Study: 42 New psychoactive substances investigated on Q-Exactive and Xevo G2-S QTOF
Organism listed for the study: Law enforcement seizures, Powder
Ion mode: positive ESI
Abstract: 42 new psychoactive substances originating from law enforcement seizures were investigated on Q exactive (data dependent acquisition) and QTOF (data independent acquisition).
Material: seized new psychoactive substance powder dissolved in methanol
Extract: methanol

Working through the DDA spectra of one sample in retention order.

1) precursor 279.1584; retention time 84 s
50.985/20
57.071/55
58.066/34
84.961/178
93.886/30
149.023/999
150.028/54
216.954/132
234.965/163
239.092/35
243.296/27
C16H23O4+; most likely C16H22O4 as [M+H]+. No structure assigned. Class: Benzene and substituted derivatives.
Possible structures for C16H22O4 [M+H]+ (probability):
- Dibutyl phthalate, CCCCOC(=O)c1ccccc1C(=O)OCCCC 0.30
- Diisobutyl phthalate, CC(C)COC(=O)c1ccccc1C(=O)OCC(C)C 0.15
- MEHP, CCCCC(CC)COC(=O)c1ccccc1C(=O)O 0.03
- none of these 0.52
Assigned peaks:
- 57.071 = C4H9+
- 149.023 = C8H5O3+

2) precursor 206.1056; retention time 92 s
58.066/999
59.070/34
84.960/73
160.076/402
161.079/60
Unassigned.

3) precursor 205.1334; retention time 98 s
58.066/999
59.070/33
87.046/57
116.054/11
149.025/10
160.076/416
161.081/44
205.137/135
C12H17N2O+; most likely C12H16N2O as [M+H]+. No structure assigned. Class: Indoles and derivatives.
Assigned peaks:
- 58.066 = C3H8N+
- 160.076 = C10H10NO+
- 205.137 = C12H17N2O+ precursor

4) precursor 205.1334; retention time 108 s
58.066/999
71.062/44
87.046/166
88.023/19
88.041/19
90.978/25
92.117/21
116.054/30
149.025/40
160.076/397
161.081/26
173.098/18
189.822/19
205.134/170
C12H17N2O+; most likely C12H16N2O as [M+H]+. No structure assigned. Class: Indoles and derivatives.
Assigned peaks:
- 58.066 = C3H8N+
- 71.062 = C3H7N2+
- 160.076 = C10H10NO+
- 205.134 = C12H17N2O+ precursor

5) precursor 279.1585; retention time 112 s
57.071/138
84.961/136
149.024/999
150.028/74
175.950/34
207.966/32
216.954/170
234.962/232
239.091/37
C16H23O4+; most likely C16H22O4 as [M+H]+. No structure assigned. Class: Benzene and substituted derivatives.
Possible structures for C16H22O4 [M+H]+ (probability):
- Dibutyl phthalate, CCCCOC(=O)c1ccccc1C(=O)OCCCC 0.30
- Diisobutyl phthalate, CC(C)COC(=O)c1ccccc1C(=O)OCC(C)C 0.15
- MEHP, CCCCC(CC)COC(=O)c1ccccc1C(=O)O 0.03
- none of these 0.52
Assigned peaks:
- 57.071 = C4H9+
- 149.024 = C8H5O3+

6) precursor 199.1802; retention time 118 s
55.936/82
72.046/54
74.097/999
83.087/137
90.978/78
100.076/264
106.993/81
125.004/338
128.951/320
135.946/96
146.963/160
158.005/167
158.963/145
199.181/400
C11H23N2O+; most likely C11H22N2O as [M+H]+. No structure assigned. Class: Organic carbonic acids and derivatives.
Possible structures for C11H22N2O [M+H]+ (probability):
- 3-cyclohexyl-1,1-diethylurea, CCN(CC)C(=O)NC1CCCCC1 0.36
- none of these 0.64
Assigned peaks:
- 72.046 = C3H6NO+
- 74.097 = C4H12N+
- 83.087 = C6H11+
- 100.076 = C5H10NO+
- 199.181 = C11H23N2O+ precursor

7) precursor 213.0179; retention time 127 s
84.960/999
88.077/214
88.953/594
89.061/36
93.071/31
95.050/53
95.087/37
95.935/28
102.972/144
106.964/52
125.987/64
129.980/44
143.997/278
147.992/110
No confident match or formula.

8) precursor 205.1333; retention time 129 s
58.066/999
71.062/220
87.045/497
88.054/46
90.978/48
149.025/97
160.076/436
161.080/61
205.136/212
C12H17N2O+; most likely C12H16N2O as [M+H]+. No structure assigned. Class: Indoles and derivatives.
Assigned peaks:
- 58.066 = C3H8N+
- 71.062 = C3H7N2+
- 160.076 = C10H10NO+
- 205.136 = C12H17N2O+ precursor
